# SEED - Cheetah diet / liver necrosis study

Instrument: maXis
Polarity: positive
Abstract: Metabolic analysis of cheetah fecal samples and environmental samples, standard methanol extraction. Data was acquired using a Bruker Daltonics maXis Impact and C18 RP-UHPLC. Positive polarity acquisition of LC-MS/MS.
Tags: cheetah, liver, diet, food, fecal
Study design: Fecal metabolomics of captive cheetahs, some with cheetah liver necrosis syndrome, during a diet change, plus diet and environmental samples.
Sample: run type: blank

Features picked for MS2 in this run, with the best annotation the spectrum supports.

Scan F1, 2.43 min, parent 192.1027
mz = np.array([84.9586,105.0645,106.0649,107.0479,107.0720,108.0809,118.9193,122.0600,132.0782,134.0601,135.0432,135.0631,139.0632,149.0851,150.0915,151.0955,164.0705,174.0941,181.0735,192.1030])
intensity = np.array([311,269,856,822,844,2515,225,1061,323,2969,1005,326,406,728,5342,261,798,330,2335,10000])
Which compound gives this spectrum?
The ion is C11H14NO2+. Likely class: Pyridines and derivatives. (p = 1.00).
Peak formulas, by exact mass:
  106.0649 C7H8N+
  108.0809 C7H10N+
  122.0600 C7H8NO+
  134.0601 C8H8NO+
  135.0432 C8H7O2+
  150.0915 C9H12NO+
  164.0705 C9H10NO2+
  192.1030 C11H14NO2+ (precursor)

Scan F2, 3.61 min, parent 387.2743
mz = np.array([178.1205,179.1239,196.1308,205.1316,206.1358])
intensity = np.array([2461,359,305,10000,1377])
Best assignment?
The ion is C20H36N4NaO2+. (p = 0.98).
Peak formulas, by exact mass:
  178.1205 C9H17NNaO+
  205.1316 C10H18N2NaO+

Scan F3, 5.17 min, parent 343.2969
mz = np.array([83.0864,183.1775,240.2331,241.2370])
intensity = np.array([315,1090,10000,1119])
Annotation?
The ion is C19H39N2O3+. Likely class: Carboxylic acids and derivatives. (p = 1.00).
Peak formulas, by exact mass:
  240.2331 C15H30NO+

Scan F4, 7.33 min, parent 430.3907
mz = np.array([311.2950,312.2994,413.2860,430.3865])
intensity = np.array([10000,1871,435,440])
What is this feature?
The ion is C25H52NO4+. (p = 0.99).
Peak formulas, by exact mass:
  311.2950 C20H39O2+
  430.3865 C25H52NO4+ (precursor)

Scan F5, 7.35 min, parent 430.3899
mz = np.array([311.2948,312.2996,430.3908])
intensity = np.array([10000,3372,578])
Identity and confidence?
The ion is C25H52NO4+. (p = 0.98).
Peak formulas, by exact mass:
  311.2948 C20H39O2+
  430.3908 C25H52NO4+ (precursor)

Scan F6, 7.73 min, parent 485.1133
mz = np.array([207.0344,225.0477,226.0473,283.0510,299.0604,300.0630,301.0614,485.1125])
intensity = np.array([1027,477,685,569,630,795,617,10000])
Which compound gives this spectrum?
The ion is C23H21F3N2NaO3S+. Another ion of the same compound would help confirm this. (p = 0.90)

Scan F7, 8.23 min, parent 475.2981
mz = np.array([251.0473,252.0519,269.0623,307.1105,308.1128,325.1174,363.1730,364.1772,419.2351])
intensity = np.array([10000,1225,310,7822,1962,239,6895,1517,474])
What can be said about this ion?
C28H44O4P+; most likely C28H43O4P as [M+H]+. No structure assigned. Likely class: Organic phosphoric acids and derivatives. (p = 0.90).
Peak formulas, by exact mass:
  251.0473 C12H12O4P+
  307.1105 C16H20O4P+
  363.1730 C20H28O4P+
  419.2351 C24H36O4P+
Structure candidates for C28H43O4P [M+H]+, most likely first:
  bis(2,4-ditert-butylphenyl) hydrogen phosphate, CC(C)(C)c1ccc(OP(=O)(O)Oc2ccc(C(C)(C)C)cc2C(C)(C)C)c(C(C)(C)C)c1 0.30
  bis(2,6-ditert-butylphenyl) hydrogen phosphate, CC(C)(C)c1cccc(C(C)(C)C)c1OP(=O)(O)Oc1c(C(C)(C)C)cccc1C(C)(C)C 0.07
  CC(C)(C)CC(C)(C)c1ccc(OP(=O)(O)Oc2ccc(C(C)(C)CC(C)(C)C)cc2)cc1 0.04
  bis(3,5-ditert-butylphenyl) hydrogen phosphate, CC(C)(C)c1cc(OP(=O)(O)Oc2cc(C(C)(C)C)cc(C(C)(C)C)c2)cc(C(C)(C)C)c1 0.03
  not listed 0.56

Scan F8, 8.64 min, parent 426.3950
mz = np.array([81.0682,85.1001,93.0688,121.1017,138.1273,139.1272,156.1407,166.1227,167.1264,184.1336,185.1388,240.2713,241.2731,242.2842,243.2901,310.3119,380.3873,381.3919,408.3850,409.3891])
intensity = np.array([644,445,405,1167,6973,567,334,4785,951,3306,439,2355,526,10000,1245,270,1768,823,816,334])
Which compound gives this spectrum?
C26H52NO3+; most likely C26H51NO3 as [M+H]+. No structure assigned. Likely class: Fatty Acyls. (p = 0.99).
Peak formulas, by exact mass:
  121.1017 C9H13+
  138.1273 C9H16N+
  166.1227 C10H16NO+
  184.1336 C10H18NO2+
  242.2842 C16H36N+
  380.3873 C25H50NO+
  408.3850 C26H50NO2+
Structure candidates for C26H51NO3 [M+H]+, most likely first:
  CCCCCCCCCCCCCCCCNC(=O)CCCCCCCCC(=O)O (in silico) 0.18
  not listed 0.82

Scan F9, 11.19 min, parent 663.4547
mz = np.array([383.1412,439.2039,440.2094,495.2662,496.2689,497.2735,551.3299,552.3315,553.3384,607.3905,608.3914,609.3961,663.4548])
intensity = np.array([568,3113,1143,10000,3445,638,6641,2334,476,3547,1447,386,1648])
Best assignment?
Tris(2,4-di-tert-butylphenyl)phosphate, C42H63O4P, [M+H]+, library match (level 2). SMILES c1(C(C)(C)C)cc(C(C)(C)C)ccc1OP(=O)(Oc1ccc(C(C)(C)C)cc1C(C)(C)C)Oc1ccc(C(C)(C)C)cc1C(C)(C)C Regioisomers cannot be ruled out by MS2. Compound class: Organic phosphoric acids and derivatives.
Peak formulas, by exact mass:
  383.1412 C22H24O4P+
  439.2039 C26H32O4P+
  495.2662 C30H40O4P+
  551.3299 C34H48O4P+
  607.3905 C38H56O4P+
  663.4548 C42H64O4P+ (precursor)

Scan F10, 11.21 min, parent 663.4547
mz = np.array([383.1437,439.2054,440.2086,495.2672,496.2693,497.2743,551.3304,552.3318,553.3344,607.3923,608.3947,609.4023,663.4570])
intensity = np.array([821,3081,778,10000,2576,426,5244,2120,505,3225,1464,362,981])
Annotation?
Putatively Tris(2,4-di-tert-butylphenyl)phosphate (C42H63O4P, [M+H]+): CC(C)(C)c1ccc(OP(=O)(Oc2ccc(C(C)(C)C)cc2C(C)(C)C)Oc2ccc(C(C)(C)C)cc2C(C)(C)C)c(C(C)(C)C)c1 No standard was run, so an isomer is possible. Belongs to Organic acids and derivatives / Organic phosphoric acids and derivatives.
Peak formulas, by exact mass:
  439.2054 C26H32O4P+
  495.2672 C30H40O4P+
  551.3304 C34H48O4P+
  607.3923 C38H56O4P+
  663.4570 C42H64O4P+ (precursor)
